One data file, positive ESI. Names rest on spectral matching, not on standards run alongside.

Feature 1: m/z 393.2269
67.0549,45.2% (C5H7+)|81.0705,15.8% (C6H9+)|83.0497,8.8% (C5H7O+)|85.0653,8.3% (C5H9O+)|95.0496,100.0% (C6H7O+)|95.0860,35.3% (C7H11+)|97.0653,12.0% (C6H9O+)|107.0859,9.9% (C8H11+)|113.0600,36.1% (C6H9O2+)|113.0964,38.6% (C7H13O+)|119.0858,27.5% (C9H11+)|121.1014,14.8% (C9H13+)|123.1171,16.7% (C9H15+)|133.1013,33.7% (C10H13+)|135.0805,9.1% (C9H11O+)|141.0547,32.1% (C7H9O3+)|151.0753,10.4% (C9H11O2+)|173.1326,19.3% (C13H17+)|175.1118,10.1% (C12H15O+)|175.1481,27.6% (C13H19+)|177.1276,9.6% (C12H17O+)|191.1431,55.6% (C13H19O+)|201.1274,45.8% (C14H17O+ (C8H16O5 lost))|203.1432,17.0% (C14H19O+ (C8H14O5 lost))|219.1380,38.3% (C14H19O2+ (C8H14O4 lost))|259.1693,12.2% (C17H23O2+ (C5H10O4 lost))|297.1680,14.7%|315.1953,10.7% (C20H27O3+ (C2H6O3 lost))
Interpretation: Neutral formula C22H34O7 ([M+H-H2O]+); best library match Forskolin, SMILES C=CC1(C)CC(=O)C2(O)C(C)(O1)C(OC(C)=O)C(O)C1C(C)(C)CCC(O)C12C. Isomers are not excluded. Compound class: Prenol lipids. tR 9.2 min.

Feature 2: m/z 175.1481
55.0550,2.8%|69.0705,8.9% (C5H9+ (C8H10 lost))|81.0705,2.5%|91.0547,2.9%|105.0703,7.8% (C8H9+ (C5H10 lost))|107.0861,2.3%|119.0858,58.0% (C9H11+ (C4H8 lost))|133.1013,100.0% (C10H13+ (C3H6 lost))|145.1014,3.3%|147.0806,3.0%|147.1169,10.8% (C11H15+ (C2H4 lost))|160.1248,5.5%|175.1482,90.6% (C13H19+ (precursor))
Interpretation: The ion is C13H19+. Estimated probability 1.00. tR 9.2 min.

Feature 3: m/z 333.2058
55.0549,21.0% (C4H7+)|67.0549,39.1% (C5H7+)|69.0705,16.3% (C5H9+)|81.0704,20.3% (C6H9+)|83.0497,34.5% (C5H7O+)|95.0496,100.0% (C6H7O+)|95.0861,25.7% (C7H11+)|96.0529,38.4%|107.0860,15.8% (C8H11+)|109.1015,18.3% (C8H13+)|111.0443,36.3% (C6H7O2+)|119.0860,16.7% (C9H11+)|121.1015,15.2% (C9H13+)|133.1013,19.4% (C10H13+)|134.1044,20.8%|135.0805,23.1% (C9H11O+ (C11H18O3 lost))|136.0838,18.6%|160.1203,17.2%|174.1355,16.1%|176.1514,18.3%|177.1275,28.1% (C12H17O+ (C8H12O3 lost))|178.1308,42.2%|192.1459,18.7%|203.1428,19.9% (C14H19O+ (C6H10O3 lost))|204.1466,51.2%|220.1412,22.8%|298.1880,17.0%|316.1985,42.8%
Interpretation: Likely formula C20H28O4 ([M+H]+, ion C20H29O4+). Estimated probability 0.93. tR 9.2 min.

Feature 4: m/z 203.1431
57.0706,4.8% (C4H9+ (C10H10O lost))|69.0705,4.1% (C5H9+ (C9H10O lost))|79.0547,2.3% (C6H7+ (C8H12O lost))|81.0704,9.5% (C6H9+ (C8H10O lost))|95.0860,4.7% (C7H11+ (C7H8O lost))|105.0702,4.1% (C8H9+ (C6H10O lost))|119.0858,10.7% (C9H11+ (C5H8O lost))|121.0649,6.0% (C8H9O+ (C6H10 lost))|133.0650,14.4% (C9H9O+ (C5H10 lost))|133.1013,10.9% (C10H13+ (C4H6O lost))|135.0805,8.8% (C9H11O+ (C5H8 lost))|143.0858,2.9% (C11H11+ (C3H8O lost))|145.1010,4.7% (C11H13+ (C3H6O lost))|147.0804,12.7% (C10H11O+ (C4H8 lost))|147.1165,2.9% (C11H15+ (C3H4O lost))|157.1014,2.3% (C12H13+ (C2H6O lost))|159.1178,3.0% (C12H15+ (C2H4O lost))|160.0882,2.6%|161.0962,57.1% (C11H13O+ (C3H6 lost))|161.1311,3.0%|170.1090,2.8%|173.0958,3.1% (C12H13O+ (C2H6 lost))|174.1041,6.4% (C12H14O+•)|175.1119,5.8% (C12H15O+ (C2H4 lost))|175.1484,9.5% (C13H19+ (CO lost))|185.1325,4.2% (C14H17+ (H2O lost))|188.1198,7.6% (C13H16O+•)|203.1432,100.0% (C14H19O+ (precursor))
Interpretation: The ion is C14H19O+. Estimated probability 0.98. tR 9.2 min.

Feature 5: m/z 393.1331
167.0704,2.5% (C9H11O3+)|191.0703,15.6% (C11H11O3+)|199.0756,2.1% (C13H11O2+ (C10H10O4 lost))|257.0807,2.8% (C15H13O4+ (C8H8O2 lost))|321.1118,2.0% (C20H17O4+ (C3H4O2 lost))|333.1124,5.8% (C21H17O4+ (C2H4O2 lost))|335.0913,7.5% (C20H15O5+ (C3H6O lost))|347.0911,4.7% (C21H15O5+ (C2H6O lost))|347.1295,3.0% (C22H19O4+ (CH2O2 lost))|349.1069,2.8% (C21H17O5+ (C2H4O lost))|350.1156,3.3%|361.1068,4.6% (C22H17O5+ (CH4O lost))|362.1156,3.3%|365.1383,100.0% (C22H21O5+ (CO lost))|393.1332,22.2% (C23H21O6+ (precursor))
Interpretation: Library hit: Tephrosin; C23H22O7; [M+H-H2O]+; COc1cc2c(cc1OC)C1(O)C(=O)c3ccc4c(c3OC1CO2)C=CC(C)(C)O4. (Phenylpropanoids and polyketides / Isoflavonoids). tR 9.3 min.

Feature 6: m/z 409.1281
153.0546,8.5% (C8H9O3+)|159.0441,4.2% (C10H7O2+)|169.0491,6.6% (C8H9O4+)|171.0809,5.1% (C12H11O+)|181.0497,60.4% (C9H9O4+)|187.0378,12.5%|187.0753,8.2% (C12H11O2+)|194.0580,11.1% (C10H10O4+•)|195.0805,17.5% (C14H11O+)|198.0685,5.2%|203.0704,17.9% (C12H11O3+)|205.0509,4.8%|207.0647,7.4% (C11H11O4+)|211.0752,9.7% (C14H11O2+ (C9H10O5 lost))|213.0911,52.5% (C14H13O2+ (C9H8O5 lost))|225.0552,4.1% (C14H9O3+ (C9H12O4 lost))|226.0618,5.8%|229.0859,40.7% (C14H13O3+ (C9H8O4 lost))|241.0860,90.1% (C15H13O3+ (C8H8O4 lost))|259.0966,100.0% (C15H15O4+ (C8H6O3 lost))|282.1128,9.9%|321.1117,19.3% (C20H17O4+ (C3H4O3 lost))|349.1074,24.2% (C21H17O5+ (C2H4O2 lost))|365.1389,33.6% (C22H21O5+ (CO2 lost))|377.1009,9.1%|378.1111,6.7%|381.1333,15.7% (C22H21O6+ (CO lost))|409.1280,43.4% (C23H21O7+ (precursor))
Interpretation: The ion is C23H21O7+. Estimated probability 0.99. tR 9.3 min.

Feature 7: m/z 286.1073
79.0548,3.2% (C6H7+ (piece *c1ccccc1))|91.0547,13.5% (C7H7+ benzyl/tropylium)|105.0338,100.0% (C7H5O+ benzoyl)|118.0649,2.5% (C8H8N+ (C8H8O4 lost))|119.0491,4.0% (C8H7O+ (C8H9NO3 lost))|122.0603,35.6% (C7H8NO+ (piece *NC(=O)c1ccccc1))
Interpretation: Putatively N-Benzoyl-(2R,3S)-3-phenylisoserine (C16H15NO4, [M+H]+): O=C(NC(c1ccccc1)C(O)C(=O)O)c1ccccc1. (Benzenoids > Benzene and substituted derivatives). tR 9.4 min.

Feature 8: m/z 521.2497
109.1014,18.9% (C8H13+)|136.0393,78.6% (C7H6NO2+ (piece *c1cccc(NC=O)c1O))|154.0503,5.9% (C7H8NO3+)|155.1068,78.2% (C9H15O2+)|164.0343,100.0% (C8H6NO3+ (piece *C(=O)c1cccc(NC=O)c1O))|182.0440,10.2%|214.7622,5.3%|219.0766,45.7% (C11H11N2O3+)|247.0719,16.5% (C12H11N2O4+)
Interpretation: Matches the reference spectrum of Antimycin A3. Formula C26H36N2O9, ion [M+H]+, structure CCCCC1C(=O)OC(C)C(NC(=O)c2cccc(NC=O)c2O)C(=O)OC(C)C1OC(=O)CC(C)C. Compound class: Benzene and substituted derivatives. tR 9.6 min.

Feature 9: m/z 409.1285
125.0599,4.0%|149.0230,2.2%|149.0599,6.2% (C9H9O2+)|153.0548,21.6% (C8H9O3+)|161.0236,6.4% (C9H5O3+)|161.0598,5.1% (C10H9O2+)|167.0705,28.2% (C9H11O3+)|175.0747,2.3%|177.0547,2.9%|179.0703,2.4%|185.0603,5.9% (C12H9O2+)|187.0388,2.3%|193.0494,15.6% (C10H9O4+)|203.0704,100.0% (C12H11O3+)|205.0498,33.3% (C11H9O4+)|207.0656,11.8% (C11H11O4+)|231.0648,3.0%|233.0448,3.8%|241.0862,6.5% (C15H13O3+ (C8H8O4 lost))|243.0653,5.8% (C14H11O4+ (C9H10O3 lost))|251.0544,14.7%|321.1134,2.0%|349.1072,4.9% (C21H17O5+ (C2H4O2 lost))|361.0707,3.2%|376.0951,3.5%|381.1330,21.7% (C22H21O6+ (CO lost))|391.1174,25.3% (C23H19O6+ (H2O lost))|409.1277,19.3% (C23H21O7+ (precursor))
Interpretation: The ion is C23H21O7+. Estimated probability 1.00. tR 9.8 min.

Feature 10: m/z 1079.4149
165.0523,3.5% (C7H10NaO3+)|169.0474,3.9% (C6H10NaO4+)|183.0634,3.7% (C7H12NaO4+)|201.0734,5.3% (C7H14NaO5+)|236.9700,2.9% (C6H8Cl2NaO4+)|271.1150,3.4% (C11H20NaO6+)|324.1168,3.0%|325.1258,16.4% (C14H22NaO7+)|327.1584,2.2% (C14H28ClO6+)|377.2466,2.1%|439.2440,2.6% (C34H31+)|505.2412,13.4%|599.3190,11.6%|601.3356,3.6%|617.3296,14.7%|687.3709,2.1%|847.4451,100.0%|1079.4126,5.5% (C52H74Cl2NaO18+ (precursor))
Interpretation: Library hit: Fidaxomicin; C52H74Cl2O18; [M+Na]+; CCc1c(Cl)c(O)c(Cl)c(O)c1C(=O)OC1C(C)OC(OCC2=CC=CCC(O)C(C)=CC(CC)C(OC3OC(C)(C)C(OC(=O)C(C)C)C(O)C3O)C(C)=CC(C)=CCC(C(C)O)OC2=O)C(OC)C1O. Stereochemistry is not determined. Class: Macrolides and analogues. tR 9.8 min.

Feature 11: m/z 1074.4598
75.0446,4.1% (C3H7O2+)|79.0549,3.2% (C6H7+)|83.0498,9.2% (C5H7O+)|97.0653,5.1% (C6H9O+)|101.0603,3.9% (C5H9O2+)|105.0699,3.8% (C8H9+)|107.0859,21.5% (C8H11+)|109.0653,7.1% (C7H9O+)|111.0807,6.5% (C7H11O+)|115.0759,3.6% (C6H11O2+)|119.0859,5.7% (C9H11+)|121.1017,5.1% (C9H13+)|123.0807,3.5% (C8H11O+)|125.0600,38.0% (C7H9O2+)|143.0706,11.6% (C7H11O3+)|145.1014,5.3% (C11H13+)|147.1169,17.8% (C11H15+)|159.1172,3.6% (C12H15+)|163.1121,4.5% (C11H15O+)|165.1275,5.5% (C11H17O+)|171.1170,3.7% (C13H15+)|187.1477,3.9% (C14H19+)|199.1481,15.3% (C15H19+)|231.1224,5.6% (C11H19O5+)|232.9767,100.0% (C9H7Cl2O3+)|239.1794,3.2% (C18H23+)|257.1889,3.8%|393.0501,17.2% (C16H19Cl2O7+)
Interpretation: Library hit: Fidaxomicin; C52H74Cl2O18; [M+NH4]+; CCc1c(Cl)c(O)c(Cl)c(O)c1C(=O)OC1C(C)OC(OCC2=CC=CCC(O)C(C)=CC(CC)C(OC3OC(C)(C)C(OC(=O)C(C)C)C(O)C3O)C(C)=CC(C)=CCC(C(C)O)OC2=O)C(OC)C1O. Regioisomers cannot be ruled out by MS2. Belongs to Phenylpropanoids and polyketides / Macrolides and analogues. tR 9.8 min.

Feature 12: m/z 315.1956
131.0856,2.6% (C10H11+ (C10H16O3 lost))|145.0648,4.7% (C10H9O+ (C10H18O2 lost))|147.0805,6.5% (C10H11O+ (C10H16O2 lost))|157.0650,2.2%|171.0809,5.2% (C12H11O+ (C8H16O2 lost))|187.1118,100.0% (C13H15O+ (C7H12O2 lost))|199.1117,11.4% (C14H15O+ (C6H12O2 lost))|209.1331,4.4% (C16H17+ (C4H10O3 lost))|213.1278,8.8% (C15H17O+ (C5H10O2 lost))|227.1436,6.2% (C16H19O+ (C4H8O2 lost))|269.1904,8.2% (C19H25O+ (CH2O2 lost))|315.1957,36.5% (C20H27O3+ (precursor))
Interpretation: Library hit: 1,4a-dimethyl-9-oxo-7-propan-2-yl-3,4,10,10a-tetrahydro-2H-phenanthrene-1-carboxylic acid; C20H26O3; [M+H]+; CC(C)c1ccc2c(c1)C(=O)CC1C(C)(C(=O)O)CCCC21C. (Prenol lipids). tR 9.8 min.

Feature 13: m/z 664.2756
67.0549,12.5% (C5H7+)|81.0705,10.1% (C6H9+)|93.0704,21.9% (C7H9+)|95.0496,18.2% (C6H7O+)|95.0860,72.5% (C7H11+)|96.0893,14.8%|105.0701,12.2% (C8H9+)|107.0859,45.8% (C8H11+)|108.0893,12.4%|109.0652,29.6% (C7H9O+)|109.1015,15.3% (C8H13+)|111.0809,18.7% (C7H11O+)|119.0858,13.1% (C9H11+)|121.0650,13.4% (C8H9O+)|121.1013,11.4% (C9H13+)|123.0807,65.5% (C8H11O+)|124.0840,20.8%|135.0806,23.1% (C9H11O+)|145.1014,15.1% (C11H13+)|151.0755,100.0% (C9H11O2+)|152.0789,28.0%|161.0961,15.1% (C11H13O+)|163.1119,26.5% (C11H15O+)|164.1154,11.7%|179.1068,22.4% (C11H15O2+)|191.1065,11.9% (C12H15O2+)|272.0555,25.3% (C14H10NO5+)|273.0609,30.5% (C11H13O8+)
Interpretation: The ion is C36H42NO11+. Estimated probability 0.93. tR 10.0 min.

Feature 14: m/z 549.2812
73.1063,2.7%|81.0704,19.7% (C6H9+)|95.0860,14.9% (C7H11+)|104.9090,3.3%|112.1325,2.9%|136.0394,84.5% (C7H6NO2+ (piece *c1cccc(NC=O)c1O))|137.1324,13.4% (C10H17+)|146.0237,3.1%|154.0505,6.6% (C7H8NO3+)|164.0344,100.0% (C8H6NO3+ (piece *C(=O)c1cccc(NC=O)c1O))|182.0451,10.6% (C8H8NO4+)|183.1382,56.9% (C11H19O2+)|186.9882,3.2%|216.9486,7.5%|216.9753,13.1%|219.0763,48.8% (C11H11N2O3+)|247.0711,22.6% (C12H11N2O4+)|303.3442,6.1%|330.7686,2.8%|377.1015,3.0%
Interpretation: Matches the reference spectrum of Antimycin A. Formula C28H40N2O9, ion [M+H]+, structure CCCCCCC1C(=O)OC(C)C(NC(=O)c2cccc(NC=O)c2O)C(=O)OC(C)C1OC(=O)CC(C)C. Class: Organic acids and derivatives / Carboxylic acids and derivatives. tR 10.0 min.

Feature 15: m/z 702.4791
81.0702,10.9% (C6H9+)|90.9770,40.7%|95.0858,8.5% (C7H11+)|97.0646,8.5% (C6H9O+)|107.0861,37.2% (C8H11+)|109.1017,16.9% (C8H13+)|123.0809,12.1% (C8H11O+)|125.0965,100.0% (C8H13O+)|127.1123,7.8% (C8H15O+)|133.1025,7.0%|137.0961,18.5% (C9H13O+)|139.1116,19.8% (C9H15O+)|149.0961,39.7% (C10H13O+)|158.9638,29.9%|159.1190,6.1%|167.1066,11.7% (C10H15O2+)|179.1429,11.2% (C12H19O+)|189.1275,8.8% (C13H17O+)|226.9518,61.4%|261.1837,23.7%|263.1720,6.2%|279.1957,29.0% (C17H27O3+)|303.3143,10.9%|319.2263,10.9% (C20H31O3+)|403.2870,12.0%|421.2957,9.8% (C25H41O5+)|461.3253,11.1%
Interpretation: Likely formula C37H64O11 ([M+NH4]+, ion C37H68NO11+). Likely class: Fatty Acyls. Estimated probability 0.91. tR 10.3 min.
Possible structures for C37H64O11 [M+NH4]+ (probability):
CCC1(C2OC(C3OC(O)(CO)C(C)CC3C)CC2C)CCC(C2(C)CCC3(CC(O)C(C)C(C(C)C(OC)C(C)C(=O)OC)O3)O2)O1, p=0.12
CCC1(C2OC(C3OC(CO)(OC)C(C)CC3C)CC2C)CCC(C2(C)CCC3(CC(O)C(C)C(C(C)C(OC)C(C)C(=O)O)O3)O2)O1, p=0.04
CCC1(C2CCC(CC)(C3OC(C4OC(O)(CO)C(C)CC4C)CC3C)O2)CCC2(CC(O)C(C)C(C(C)C(OC)C(C)C(=O)O)O2)O1, p=0.03
none of these, p=0.81

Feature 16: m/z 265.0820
135.0556,2.4%|136.0394,50.4% (C7H6NO2+ (C5H7NO3 lost))|146.0238,4.0%|154.0500,4.1% (C7H8NO3+ (C5H5NO2 lost))|164.0344,8.2% (C8H6NO3+ (C4H7NO2 lost))|191.0816,16.8% (C10H11N2O2+ (C2H2O3 lost))|237.0870,100.0% (C11H13N2O4+ (CO lost))|247.0705,2.5%|265.0819,11.0% (C12H13N2O5+ (precursor))
Interpretation: The ion is C12H13N2O5+. May be an in-source fragment. Estimated probability 0.99. tR 10.3 min.

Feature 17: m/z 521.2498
58.9683,2.0%|136.0395,43.9% (C7H6NO2+ (piece *c1cccc(NC=O)c1O))|154.0504,3.7% (C7H8NO3+)|155.1064,3.7% (C9H15O2+)|164.0344,21.4% (C8H6NO3+ (piece *C(=O)c1cccc(NC=O)c1O))|182.0444,3.3% (C8H8NO4+)|191.0815,11.0% (C10H11N2O2+)|237.0871,100.0% (C11H13N2O4+)|247.0715,2.5% (C12H11N2O4+)|265.0822,31.3% (C12H13N2O5+)|299.0632,2.2%|303.3175,6.0%
Interpretation: Neutral formula C26H36N2O9 ([M+H]+); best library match Antimycin A3, SMILES c1(C(=O)NC2C(=O)OC(C)C(OC(=O)CC(C)C)C(CCCC)C(=O)OC2C)cccc(NC=O)c1O. Class: Benzenoids > Benzene and substituted derivatives. tR 10.3 min.

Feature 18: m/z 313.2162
59.0446,5.9%|69.0703,16.8% (C5H9+)|81.0704,7.0% (C6H9+)|83.0860,6.1% (C6H11+)|95.0856,16.5% (C7H11+)|105.0699,7.5% (C8H9+)|115.0753,26.0% (C6H11O2+ (C15H18 lost))|131.0855,13.4% (C10H11+ (C11H18O2 lost))|143.0848,7.1% (C11H11+ (C10H18O2 lost))|145.1012,8.0% (C11H13+ (C10H16O2 lost))|147.1169,91.8% (C11H15+ (C10H14O2 lost))|157.1011,18.0% (C12H13+ (C9H16O2 lost))|169.1014,60.4% (C13H13+ (C8H16O2 lost))|171.1173,28.3% (C13H15+ (C8H14O2 lost))|173.1325,26.1% (C13H17+ (C8H12O2 lost))|183.1167,15.9% (C14H15+ (C7H14O2 lost))|185.1318,16.8% (C14H17+ (C7H12O2 lost))|187.1477,7.5% (C14H19+ (C7H10O2 lost))|195.1171,6.8% (C15H15+ (C6H14O2 lost))|197.1324,15.9% (C15H17+ (C6H12O2 lost))|199.1482,11.0% (C15H19+ (C6H10O2 lost))|211.1480,86.5% (C16H19+ (C5H10O2 lost))|217.1449,39.6%|225.1640,75.9% (C17H21+ (C4H8O2 lost))|267.2108,100.0% (C20H27+ (CH2O2 lost))|295.2052,10.9%|303.3317,12.1%|313.2161,15.3% (C21H29O2+ (precursor))
Interpretation: The ion is C21H29O2+. Likely class: Prenol lipids. Estimated probability 1.00. tR 10.5 min.

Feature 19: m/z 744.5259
64.9781,9.0%|74.0971,64.3%|93.0704,6.6% (C7H9+)|95.0861,6.5% (C7H11+)|107.0859,34.0% (C8H11+)|109.1016,16.7% (C8H13+)|111.0811,7.7% (C7H11O+)|123.0807,14.3% (C8H11O+)|125.0963,100.0% (C8H13O+)|135.0807,6.5% (C9H11O+)|137.0962,8.2% (C9H13O+)|143.1069,8.7% (C8H15O2+)|149.0962,45.6% (C10H13O+)|167.1066,16.9% (C10H15O2+)|200.9527,13.2%|247.1698,17.3% (C16H23O2+)|261.1858,9.1% (C17H25O2+)|265.1800,26.7% (C16H25O3+)|267.1597,7.1% (C15H23O4+)|279.1957,19.9% (C17H27O3+)|303.3306,7.5%|305.2116,10.5% (C19H29O3+)|389.2687,9.7% (C24H37O4+)|403.2817,6.9%|407.2769,13.8%|429.3014,11.2%|447.3113,19.0%|603.3898,7.4%
Interpretation: The ion is C40H74NO11+. Estimated probability 0.98. tR 10.6 min.

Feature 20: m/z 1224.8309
136.0873,4.5% (C7H10N3+)|377.2529,4.6%|448.2906,1.7%|450.3047,1.7%|490.3383,3.7%|504.3530,1.6%|518.3705,3.0%|561.3734,4.1%|575.3892,6.3%|589.4055,2.6%|620.4119,1.3%|646.4265,6.1%|688.4725,1.3%|705.4636,3.2%|731.4775,1.8%|773.5261,2.2%|787.5425,3.3%|815.5713,2.3%|832.5633,4.1%|858.5717,2.9%|886.6100,2.0%|1013.7061,1.6%|1084.7472,14.9% (C54H99N11NaO10+ (C8H12O2 lost))|1112.7417,28.2% (C55H99N11NaO11+ (C7H12O lost))|1178.8269,2.2% (C61H109N11NaO10+ (CH2O2 lost))|1196.8353,5.6% (C61H111N11NaO11+ (CO lost))|1206.8202,7.4% (C62H109N11NaO11+ (H2O lost))|1224.8302,100.0% (C62H111N11NaO12+ (precursor))
Interpretation: The ion is C62H111N11NaO12+. Estimated probability 1.00. tR 10.8 min.

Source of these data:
MS platform: Q Exactive HF
Preparation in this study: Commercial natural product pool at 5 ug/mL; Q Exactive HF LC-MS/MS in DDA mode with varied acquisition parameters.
Run details: method: DDA, monoisotopic selection off; dose: 5 ug/mL; material: commercial natural products pool
Project: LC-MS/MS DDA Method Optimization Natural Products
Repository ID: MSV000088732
